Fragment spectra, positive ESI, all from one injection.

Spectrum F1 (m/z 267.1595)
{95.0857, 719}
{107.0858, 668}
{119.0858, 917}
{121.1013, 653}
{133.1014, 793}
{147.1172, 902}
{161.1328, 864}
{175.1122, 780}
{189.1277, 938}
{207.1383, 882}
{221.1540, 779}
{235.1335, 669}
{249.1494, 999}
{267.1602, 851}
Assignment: The ion is C15H23O4+. Eluted at 504 s.
Peaks:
m/z 95.0857 C7H11+ loss of C8H12O4
m/z 107.0858 C8H11+ loss of C7H12O4
m/z 119.0858 C9H11+ loss of C6H12O4
m/z 121.1013 C9H13+ loss of C6H10O4
m/z 147.1172 C11H15+ loss of C4H8O4
m/z 161.1328 C12H17+ loss of C3H6O4
m/z 175.1122 C12H15O+ loss of C3H8O3
m/z 189.1277 C13H17O+ loss of C2H6O3
m/z 207.1383 C13H19O2+ loss of C2H4O2
m/z 221.1540 C14H21O2+ loss of CH2O2
m/z 235.1335 C14H19O3+ loss of CH4O
m/z 249.1494 C15H21O3+ loss of H2O
m/z 267.1602 precursor

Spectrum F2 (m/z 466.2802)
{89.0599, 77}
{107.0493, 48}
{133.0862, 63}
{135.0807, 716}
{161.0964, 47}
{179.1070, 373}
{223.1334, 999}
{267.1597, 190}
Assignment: The ion is C25H40NO7+. Class: Benzene and substituted derivatives. Eluted at 502 s.
Peaks:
m/z 107.0493 C7H7O+
m/z 135.0807 C9H11O+
m/z 161.0964 C11H13O+
m/z 179.1070 C11H15O2+
m/z 223.1334 C13H19O3+
m/z 267.1597 C15H23O4+ loss of C10H17NO3

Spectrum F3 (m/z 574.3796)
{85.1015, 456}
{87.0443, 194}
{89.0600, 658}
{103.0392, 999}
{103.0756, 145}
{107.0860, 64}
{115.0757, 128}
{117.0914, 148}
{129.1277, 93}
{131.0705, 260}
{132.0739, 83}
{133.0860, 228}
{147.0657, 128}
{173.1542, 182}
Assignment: Ion C26H56NO12+, likely [M+NH4]+ of C26H52O12; structure open. Class: Carboxylic acids and derivatives. Eluted at 505 s.
Peaks:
m/z 85.1015 C6H13+
m/z 87.0443 C4H7O2+
m/z 89.0600 C4H9O2+
m/z 103.0392 C4H7O3+
m/z 103.0756 C5H11O2+
m/z 107.0860 C8H11+
m/z 115.0757 C6H11O2+
m/z 117.0914 C6H13O2+
m/z 129.1277 C8H17O+
m/z 131.0705 C6H11O3+
m/z 147.0657 C6H11O4+
m/z 173.1542 C10H21O2+
Candidates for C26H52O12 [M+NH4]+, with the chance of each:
CCCCCCOCCOCCOCCOCCOCCOCCOCCOCCOCCOCC(=O)O (0.42)
something else (0.58)

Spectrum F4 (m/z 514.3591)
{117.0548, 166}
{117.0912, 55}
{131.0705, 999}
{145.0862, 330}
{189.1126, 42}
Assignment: Ion C24H52NO10+, likely [M+NH4]+ of C24H48O10; structure open. Class: Organooxygen compounds. Eluted at 512 s.
Peaks:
m/z 117.0548 C5H9O3+
m/z 117.0912 C6H13O2+
m/z 131.0705 C6H11O3+
m/z 145.0862 C7H13O3+
m/z 189.1126 C9H17O4+
Candidates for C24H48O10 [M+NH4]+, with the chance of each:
CC(O)COC(C)COC(C)COC(C)COC(C)COC(C)COC(C)COC(C)C(=O)O (in silico) (0.13)
CC(O)COC(C)COC(C)COC(C)COC(C)COC(C)COC(C)COCCC(=O)O (0.10)
CC(O)COC(C)COC(C)COC(C)C(=O)OC(C)COC(C)COC(C)COC(C)CO (0.04)
something else (0.73)

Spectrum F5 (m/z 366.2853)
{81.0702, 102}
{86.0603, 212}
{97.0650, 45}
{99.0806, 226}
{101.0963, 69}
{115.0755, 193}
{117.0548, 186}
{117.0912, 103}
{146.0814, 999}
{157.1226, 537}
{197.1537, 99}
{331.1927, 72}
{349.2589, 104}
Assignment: The ion is C18H40NO6+. Eluted at 500 s.
Peaks:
m/z 81.0702 C6H9+
m/z 97.0650 C6H9O+
m/z 99.0806 C6H11O+
m/z 101.0963 C6H13O+
m/z 115.0755 C6H11O2+
m/z 117.0548 C5H9O3+
m/z 117.0912 C6H13O2+
m/z 157.1226 C9H17O2+
m/z 197.1537 C12H21O2+ loss of C6H19NO4
m/z 349.2589 C18H37O6+ loss of NH3

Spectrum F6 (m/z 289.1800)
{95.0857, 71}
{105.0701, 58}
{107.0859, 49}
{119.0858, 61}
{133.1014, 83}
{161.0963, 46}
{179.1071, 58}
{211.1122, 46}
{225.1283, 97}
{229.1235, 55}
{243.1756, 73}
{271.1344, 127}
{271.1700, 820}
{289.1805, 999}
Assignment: The ion is C18H25O3+. Eluted at 504 s.
Peaks:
m/z 95.0857 C7H11+ loss of C11H14O3
m/z 105.0701 C8H9+ loss of C10H16O3
m/z 107.0859 C8H11+ loss of C10H14O3
m/z 119.0858 C9H11+ loss of C9H14O3
m/z 161.0963 C11H13O+ loss of C7H12O2
m/z 179.1071 C11H15O2+ loss of C7H10O
m/z 211.1122 C15H15O+ loss of C3H10O2
m/z 225.1283 C16H17O+ loss of C2H8O2
m/z 229.1235 C15H17O2+ loss of C3H8O
m/z 243.1756 C17H23O+ loss of CH2O2
m/z 271.1700 C18H23O2+ loss of H2O
m/z 289.1805 precursor

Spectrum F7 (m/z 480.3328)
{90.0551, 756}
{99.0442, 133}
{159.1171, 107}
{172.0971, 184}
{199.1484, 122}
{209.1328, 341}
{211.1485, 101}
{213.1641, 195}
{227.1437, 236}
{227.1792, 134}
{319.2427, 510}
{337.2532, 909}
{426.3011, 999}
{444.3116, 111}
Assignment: Level 2: Ala-CA | C27H45NO6 | [M+H]+ | CC(NC(=O)CCC(C)C1CCC2C3C(O)CC4CC(O)CCC4(C)C3CC(O)C12C)C(=O)O. Eluted at 505 s.
Peaks:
m/z 90.0551 C3H8NO2+
m/z 159.1171 C12H15+
m/z 172.0971 C8H14NO3+ (piece *C(C)CCC(=O)NC(C)C(=O)O)
m/z 199.1484 C15H19+
m/z 209.1328 C16H17+
m/z 211.1485 C16H19+
m/z 213.1641 C16H21+
m/z 227.1437 C16H19O+
m/z 227.1792 C17H23+
m/z 319.2427 C24H31+ loss of C3H15NO6
m/z 337.2532 C24H33O+ loss of C3H13NO5
m/z 426.3011 C27H40NO3+ loss of 3 H2O
m/z 444.3116 C27H42NO4+ loss of 2 H2O

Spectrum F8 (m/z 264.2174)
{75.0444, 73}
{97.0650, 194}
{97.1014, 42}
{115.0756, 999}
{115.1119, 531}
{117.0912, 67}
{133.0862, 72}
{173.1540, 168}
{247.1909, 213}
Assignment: Ion C13H30NO4+, likely [M+NH4]+ of C13H26O4; structure open. Eluted at 510 s.
Peaks:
m/z 75.0444 C3H7O2+ loss of C10H23NO2
m/z 97.0650 C6H9O+ loss of C7H21NO3
m/z 97.1014 C7H13+ loss of C6H17NO4
m/z 115.0756 C6H11O2+ loss of C7H19NO2
m/z 115.1119 C7H15O+ loss of C6H15NO3
m/z 117.0912 C6H13O2+ loss of C7H17NO2
m/z 173.1540 C10H21O2+ loss of C3H9NO2
m/z 247.1909 C13H27O4+ loss of NH3

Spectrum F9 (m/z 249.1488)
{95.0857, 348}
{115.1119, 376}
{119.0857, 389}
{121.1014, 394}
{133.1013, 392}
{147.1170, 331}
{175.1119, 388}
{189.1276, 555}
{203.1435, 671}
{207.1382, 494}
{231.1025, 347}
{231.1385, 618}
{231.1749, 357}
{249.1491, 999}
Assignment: The ion is C15H21O3+. Eluted at 501 s.
Peaks:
m/z 95.0857 C7H11+ loss of C8H10O3
m/z 115.1119 C7H15O+ loss of C8H6O2
m/z 119.0857 C9H11+ loss of C6H10O3
m/z 121.1014 C9H13+ loss of C6H8O3
m/z 147.1170 C11H15+ loss of C4H6O3
m/z 175.1119 C12H15O+ loss of C3H6O2
m/z 189.1276 C13H17O+ loss of C2H4O2
m/z 203.1435 C14H19O+ loss of CH2O2
m/z 207.1382 C13H19O2+ loss of C2H2O
m/z 231.1385 C15H19O2+ loss of H2O
m/z 249.1491 precursor

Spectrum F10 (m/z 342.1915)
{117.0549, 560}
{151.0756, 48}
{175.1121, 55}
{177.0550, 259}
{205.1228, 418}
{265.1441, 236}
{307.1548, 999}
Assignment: Ion C17H28NO6+, likely [M+NH4]+ of C17H24O6; structure open. Eluted at 506 s.
Peaks:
m/z 117.0549 C5H9O3+
m/z 151.0756 C9H11O2+ loss of C8H17NO4
m/z 175.1121 C12H15O+ loss of C5H13NO5
m/z 177.0550 C10H9O3+ loss of C7H19NO3
m/z 205.1228 C13H17O2+ loss of C4H11NO4
m/z 265.1441 C15H21O4+ loss of C2H7NO2
m/z 307.1548 C17H23O5+ loss of H2O + NH3

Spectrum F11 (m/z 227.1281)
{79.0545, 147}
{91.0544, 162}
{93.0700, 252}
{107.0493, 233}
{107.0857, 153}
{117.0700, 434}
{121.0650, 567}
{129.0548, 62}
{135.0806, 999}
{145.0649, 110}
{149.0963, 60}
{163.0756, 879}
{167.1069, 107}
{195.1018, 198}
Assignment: The ion is C12H19O4+. Eluted at 510 s.
Peaks:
m/z 79.0545 C6H7+ loss of C6H12O4
m/z 91.0544 C7H7+ loss of C5H12O4
m/z 93.0700 C7H9+ loss of C5H10O4
m/z 107.0493 C7H7O+ loss of C5H12O3
m/z 107.0857 C8H11+ loss of C4H8O4
m/z 117.0700 C9H9+ loss of C3H10O4
m/z 121.0650 C8H9O+ loss of C4H10O3
m/z 129.0548 C6H9O3+ loss of C6H10O
m/z 135.0806 C9H11O+ loss of C3H8O3
m/z 145.0649 C10H9O+ loss of C2H10O3
m/z 149.0963 C10H13O+ loss of C2H6O3
m/z 163.0756 C10H11O2+ loss of C2H8O2
m/z 167.1069 C10H15O2+ loss of C2H4O2
m/z 195.1018 C11H15O3+ loss of CH4O

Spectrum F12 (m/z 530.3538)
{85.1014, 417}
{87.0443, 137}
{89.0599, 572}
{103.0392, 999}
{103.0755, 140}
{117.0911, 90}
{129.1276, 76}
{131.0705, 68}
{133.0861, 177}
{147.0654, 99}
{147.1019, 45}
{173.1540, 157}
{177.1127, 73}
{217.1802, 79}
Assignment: Ion C24H52NO11+, likely [M+NH4]+ of C24H48O11; structure open. Class: Carboxylic acids and derivatives. Eluted at 502 s.
Peaks:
m/z 85.1014 C6H13+
m/z 87.0443 C4H7O2+
m/z 89.0599 C4H9O2+
m/z 103.0392 C4H7O3+
m/z 103.0755 C5H11O2+
m/z 117.0911 C6H13O2+
m/z 129.1276 C8H17O+
m/z 131.0705 C6H11O3+
m/z 147.0654 C6H11O4+
m/z 147.1019 C7H15O3+
m/z 173.1540 C10H21O2+
m/z 177.1127 C8H17O4+
m/z 217.1802 C12H25O3+
Candidates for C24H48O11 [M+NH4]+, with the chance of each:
CCCCCCOCCOCCOCCOCCOCCOCCOCCOCCOCC(=O)O (0.43)
something else (0.57)

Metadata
Source given for the study: environmental samples
Instrument: Q Exactive
Material: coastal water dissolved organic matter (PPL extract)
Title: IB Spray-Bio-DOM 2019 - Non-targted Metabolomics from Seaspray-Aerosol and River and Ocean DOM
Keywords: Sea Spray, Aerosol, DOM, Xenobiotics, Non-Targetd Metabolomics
